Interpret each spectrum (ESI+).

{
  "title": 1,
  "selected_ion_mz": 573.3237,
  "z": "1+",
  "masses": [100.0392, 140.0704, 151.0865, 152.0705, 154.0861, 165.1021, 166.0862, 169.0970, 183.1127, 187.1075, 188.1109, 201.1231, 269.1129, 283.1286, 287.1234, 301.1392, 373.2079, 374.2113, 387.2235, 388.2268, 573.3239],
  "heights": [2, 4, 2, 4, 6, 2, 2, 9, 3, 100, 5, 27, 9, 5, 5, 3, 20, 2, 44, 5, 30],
  "assignment": ["C4H6NO2+", "C7H10NO2+", "C8H11N2O+", "C8H10NO2+", "C8H12NO2+", "C9H13N2O+", "C9H12NO2+", "C8H13N2O2+", "C9H15N2O2+", "C8H15N2O3+", "", "C9H17N2O3+", "C12H17N2O5+", "C13H19N2O5+", "C12H19N2O6+", "", "C16H29N4O6+", "", "C17H31N4O6+ (C8H14N2O3 lost)", "", "precursor"]
}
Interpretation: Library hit: 1,11,21-trihydroxy-1,6,11,16,21,26-hexazacyclohentriacontane-2,5,12,15,22,25-hexone; C25H44N6O9; [M+H]+; C1CCCNC(=O)CCC(=O)N(O)CCCCNC(=O)CCC(=O)N(O)CCCCCNC(=O)CCC(=O)N1O. Isomers are not excluded. Retention time: 149 s.

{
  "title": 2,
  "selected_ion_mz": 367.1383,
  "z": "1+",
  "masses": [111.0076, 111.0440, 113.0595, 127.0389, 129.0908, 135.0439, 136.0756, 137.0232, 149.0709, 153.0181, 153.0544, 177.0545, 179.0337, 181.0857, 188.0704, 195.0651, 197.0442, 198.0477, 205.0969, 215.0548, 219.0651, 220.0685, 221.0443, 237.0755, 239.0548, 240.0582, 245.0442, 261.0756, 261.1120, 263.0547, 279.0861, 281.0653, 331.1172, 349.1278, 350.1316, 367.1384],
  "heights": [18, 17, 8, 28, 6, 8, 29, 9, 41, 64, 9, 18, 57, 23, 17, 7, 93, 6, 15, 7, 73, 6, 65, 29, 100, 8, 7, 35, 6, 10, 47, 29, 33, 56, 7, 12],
  "assignment": ["C5H3O3+", "C6H7O2+", "C6H9O2+", "C6H7O3+", "C7H13O2+", "C8H7O2+", "", "C7H5O3+", "", "C7H5O4+", "C8H9O3+", "C10H9O3+ (C8H14O5 lost)", "C9H7O4+ (C9H16O4 lost)", "C10H13O3+ (C8H10O5 lost)", "", "C10H11O4+ (C8H12O4 lost)", "C9H9O5+ (C9H14O3 lost)", "", "", "C9H11O6+ (C9H12O2 lost)", "C12H11O4+ (C6H12O4 lost)", "", "C11H9O5+ (C7H14O3 lost)", "C12H13O5+ (C6H10O3 lost)", "C11H11O6+ (C7H12O2 lost)", "", "", "C14H13O5+ (C4H10O3 lost)", "C15H17O4+ (C3H6O4 lost)", "C13H11O6+ (C5H12O2 lost)", "C14H15O6+ (C4H8O2 lost)", "C13H13O7+ (C5H10O lost)", "C18H19O6+ (2 H2O lost)", "C18H21O7+ (H2O lost)", "", "precursor"]
}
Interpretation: Likely formula C18H22O8 ([M+H]+, ion C18H23O8+). (p = 0.95). Retention time: 147 s.

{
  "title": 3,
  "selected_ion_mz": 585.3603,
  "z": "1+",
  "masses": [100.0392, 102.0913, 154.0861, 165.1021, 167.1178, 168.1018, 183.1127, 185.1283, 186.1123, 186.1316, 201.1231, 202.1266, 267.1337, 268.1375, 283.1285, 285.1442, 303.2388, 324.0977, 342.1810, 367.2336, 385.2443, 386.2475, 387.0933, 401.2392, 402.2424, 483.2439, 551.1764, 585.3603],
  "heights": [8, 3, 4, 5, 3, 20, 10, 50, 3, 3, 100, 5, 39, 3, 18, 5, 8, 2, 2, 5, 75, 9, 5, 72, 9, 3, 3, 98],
  "assignment": ["C4H6NO2+", "C5H12NO+", "C8H12NO2+", "C9H13N2O+", "C9H15N2O+", "C9H14NO2+", "C9H15N2O2+", "C9H17N2O2+", "C9H16NO3+", "", "C9H17N2O3+", "", "C13H19N2O4+", "", "C13H19N2O5+", "C13H21N2O5+", "C14H31N4O3+", "", "", "", "C18H33N4O5+", "", "", "C18H33N4O6+ (C9H16N2O2 lost)", "", "", "", "precursor"]
}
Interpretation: [M+H]+ of C27H48N6O8. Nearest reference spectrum dehydroxynocardamine, N1(O)CCCCCNC(=O)CCC(=O)N(O)CCCCCNC(=O)CCC(=O)NCCCCCNC(=O)CCC1=O; the fit is partial, so an isomer is as likely. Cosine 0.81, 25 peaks. Retention time: 148 s.

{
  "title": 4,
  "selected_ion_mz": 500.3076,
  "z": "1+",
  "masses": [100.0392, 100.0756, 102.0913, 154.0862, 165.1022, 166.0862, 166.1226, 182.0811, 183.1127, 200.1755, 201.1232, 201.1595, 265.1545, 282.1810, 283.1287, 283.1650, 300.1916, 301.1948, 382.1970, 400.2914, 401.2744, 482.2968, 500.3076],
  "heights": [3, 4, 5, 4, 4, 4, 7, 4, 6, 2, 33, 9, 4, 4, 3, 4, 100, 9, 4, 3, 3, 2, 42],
  "assignment": ["", "", "C5H12NO+", "C8H12NO2+", "", "C9H12NO2+", "C10H16NO+", "", "C9H15N2O2+", "", "C9H17N2O3+", "C10H21N2O2+", "C14H21N2O3+", "", "", "", "C14H26N3O4+", "", "", "", "", "", "precursor"]
}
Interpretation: Likely formula C23H41N5O7 ([M+H]+, ion C23H42N5O7+). Likely class: Macrolactams. (p = 0.96). Retention time: 155 s.

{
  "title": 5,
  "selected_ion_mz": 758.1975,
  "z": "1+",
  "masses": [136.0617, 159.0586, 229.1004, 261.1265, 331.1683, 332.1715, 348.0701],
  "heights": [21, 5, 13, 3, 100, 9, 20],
  "assignment": ["C5H6N5+", "C6H11N2OS+", "", "", "", "", ""]
}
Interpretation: Composition C25H42N7O14P2S+; not identified further. Likely class: Fatty Acyls. (p = 0.94). Retention time: 147 s.

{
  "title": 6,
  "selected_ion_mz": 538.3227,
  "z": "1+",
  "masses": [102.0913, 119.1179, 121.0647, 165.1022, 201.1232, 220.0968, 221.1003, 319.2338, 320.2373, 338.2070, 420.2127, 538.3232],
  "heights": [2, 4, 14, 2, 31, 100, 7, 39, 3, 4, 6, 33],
  "assignment": ["", "", "", "", "", "C12H14NO3+", "", "C14H31N4O4+", "", "C17H28N3O4+", "C21H30N3O6+ (C5H14N2O lost)", "precursor"]
}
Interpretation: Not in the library, but it fragments like legonoxamine A (NCCCCCN(O)C(=O)CCC(=O)NCCCCCN(O)C(=O)CCC(=O)NCCCCCN(O)C(=O)Cc1ccccc1) offset by -99.0684 = -C5H9NO. So [M+H]+ of C26H43N5O7. The formula is firmer than the structure. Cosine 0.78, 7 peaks. Retention time: 153 s.

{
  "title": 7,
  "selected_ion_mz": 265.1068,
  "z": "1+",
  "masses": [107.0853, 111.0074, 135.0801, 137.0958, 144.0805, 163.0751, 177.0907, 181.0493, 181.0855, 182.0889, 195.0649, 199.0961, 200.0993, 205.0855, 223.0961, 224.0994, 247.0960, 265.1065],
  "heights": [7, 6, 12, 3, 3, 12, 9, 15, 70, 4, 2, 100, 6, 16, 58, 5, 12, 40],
  "assignment": ["C8H11+ (C6H6O5 lost)", "C5H3O3+ (C9H14O2 lost)", "C9H11O+ (C5H6O4 lost)", "", "", "C10H11O2+ (C4H6O3 lost)", "C11H13O2+ (C3H4O3 lost)", "C9H9O4+ (C5H8O lost)", "C10H13O3+ (C4H4O2 lost)", "", "", "C10H15O4+ (C4H2O lost)", "", "C12H13O3+ (C2H4O2 lost)", "C12H15O4+ (C2H2O lost)", "", "C14H15O4+ (H2O lost)", "precursor"]
}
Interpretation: Composition C14H17O5+; not identified further. (p = 1.00). Retention time: 156 s.

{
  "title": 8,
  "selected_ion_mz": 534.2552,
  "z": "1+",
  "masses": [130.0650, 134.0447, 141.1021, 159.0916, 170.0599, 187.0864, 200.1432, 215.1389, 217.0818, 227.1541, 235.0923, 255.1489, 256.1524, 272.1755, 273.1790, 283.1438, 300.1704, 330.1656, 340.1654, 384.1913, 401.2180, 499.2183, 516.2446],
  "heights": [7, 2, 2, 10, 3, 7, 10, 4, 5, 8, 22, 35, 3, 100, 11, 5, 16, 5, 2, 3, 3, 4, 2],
  "assignment": ["C9H8N+", "", "", "C10H11N2+", "", "C11H11N2O+", "C14H18N+", "", "C8H13N2O5+", "C15H19N2+", "C8H15N2O6+", "C16H19N2O+", "", "C16H22N3O+", "", "C17H19N2O2+", "C17H22N3O2+", "C14H24N3O6+", "", "", "", "C25H31N4O7+ (H2O + NH3 lost)", ""]
}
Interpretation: Likely formula C25H35N5O8 ([M+H]+, ion C25H36N5O8+). (p = 1.00). Retention time: 150 s.

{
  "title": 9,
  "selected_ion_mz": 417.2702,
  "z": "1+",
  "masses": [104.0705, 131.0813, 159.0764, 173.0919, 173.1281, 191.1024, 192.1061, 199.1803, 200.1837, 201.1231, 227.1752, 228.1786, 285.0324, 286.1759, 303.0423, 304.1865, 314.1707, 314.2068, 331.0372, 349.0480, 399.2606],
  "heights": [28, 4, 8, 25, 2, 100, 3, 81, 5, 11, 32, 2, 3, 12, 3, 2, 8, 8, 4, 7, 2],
  "assignment": ["C4H10NO2+", "C5H11N2O2+", "C6H11N2O3+", "C7H13N2O3+", "", "C7H15N2O4+", "", "C11H23N2O+", "", "C9H17N2O3+", "C12H23N2O2+ (C7H14N2O4 lost)", "", "", "C13H24N3O4+ (C6H13NO2 lost)", "", "", "C14H24N3O5+ (C5H13NO lost)", "C15H28N3O4+ (C4H9NO2 lost)", "", "", ""]
}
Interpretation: Likely formula C19H36N4O6 ([M+H]+, ion C19H37N4O6+). Likely class: Polypeptides. (p = 0.99). Retention time: 150 s.

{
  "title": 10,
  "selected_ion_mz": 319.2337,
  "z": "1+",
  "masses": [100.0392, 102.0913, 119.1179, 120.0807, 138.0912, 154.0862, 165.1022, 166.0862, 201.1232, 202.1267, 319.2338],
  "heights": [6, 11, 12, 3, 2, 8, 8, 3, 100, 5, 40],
  "assignment": ["C4H6NO2+", "C5H12NO+", "C5H15N2O+", "", "", "C8H12NO2+ (C6H19N3O2 lost)", "C9H13N2O+ (C5H18N2O3 lost)", "", "C9H17N2O3+ (C5H14N2O lost)", "", "precursor"]
}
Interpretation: Composition C14H31N4O4+; not identified further. Possibly formed in the source. (p = 0.91). Retention time: 155 s.

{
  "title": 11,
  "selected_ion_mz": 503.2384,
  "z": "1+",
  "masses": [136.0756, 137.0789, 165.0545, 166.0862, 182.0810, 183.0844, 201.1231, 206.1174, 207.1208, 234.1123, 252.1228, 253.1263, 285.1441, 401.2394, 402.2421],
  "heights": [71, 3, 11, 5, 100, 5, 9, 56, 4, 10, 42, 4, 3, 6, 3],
  "assignment": ["C8H10NO+", "", "C9H9O3+", "C9H12NO2+", "C9H12NO3+", "", "C9H17N2O3+", "C12H16NO2+", "", "C13H16NO3+", "C13H18NO4+", "", "", "", ""]
}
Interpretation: Composition C26H35N2O8+; not identified further. Likely class: Carboxylic acids and derivatives. (p = 0.98). Retention time: 144 s.
Candidates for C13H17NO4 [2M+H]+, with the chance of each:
Tyr-C4:0, CCCC(=O)NC(Cc1ccc(O)cc1)C(=O)O: 30%
CC(C)C(=O)NC(Cc1ccc(O)cc1)C(=O)O: 18%
something else: 52%

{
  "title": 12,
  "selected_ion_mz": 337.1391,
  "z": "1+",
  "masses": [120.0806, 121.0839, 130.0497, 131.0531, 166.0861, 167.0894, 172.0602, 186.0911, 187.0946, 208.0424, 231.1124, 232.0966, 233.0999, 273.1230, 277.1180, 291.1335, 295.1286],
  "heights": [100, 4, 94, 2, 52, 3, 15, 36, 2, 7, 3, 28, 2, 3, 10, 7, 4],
  "assignment": ["C8H10N+", "", "C5H8NO3+", "", "C9H12NO2+ (C7H9NO4 lost)", "", "C7H10NO4+ (C9H11NO2 lost)", "C12H12NO+ (C4H9NO5 lost)", "", "", "", "C13H14NO3+ (C3H7NO3 lost)", "", "", "C14H17N2O4+ (C2H4O2 lost)", "C15H19N2O4+ (CH2O2 lost)", ""]
}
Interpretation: Likely formula C16H20N2O6 ([M+H]+, ion C16H21N2O6+). Likely class: Carboxylic acids and derivatives. (p = 0.97). Retention time: 153 s.
Candidates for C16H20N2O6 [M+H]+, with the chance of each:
CC(=O)NC(CCC(=O)NC(Cc1ccccc1)C(=O)O)C(=O)O (in silico): 19%
something else: 81%

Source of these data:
Organism: Streptomyces sp.
Acquired on: Q Exactive
Sample: extract: methanol; method: C18 reversed phase, positive mode DDA, Q Exactive; time: 14 days; material: culture extract; medium: ISP-2 agar
Study: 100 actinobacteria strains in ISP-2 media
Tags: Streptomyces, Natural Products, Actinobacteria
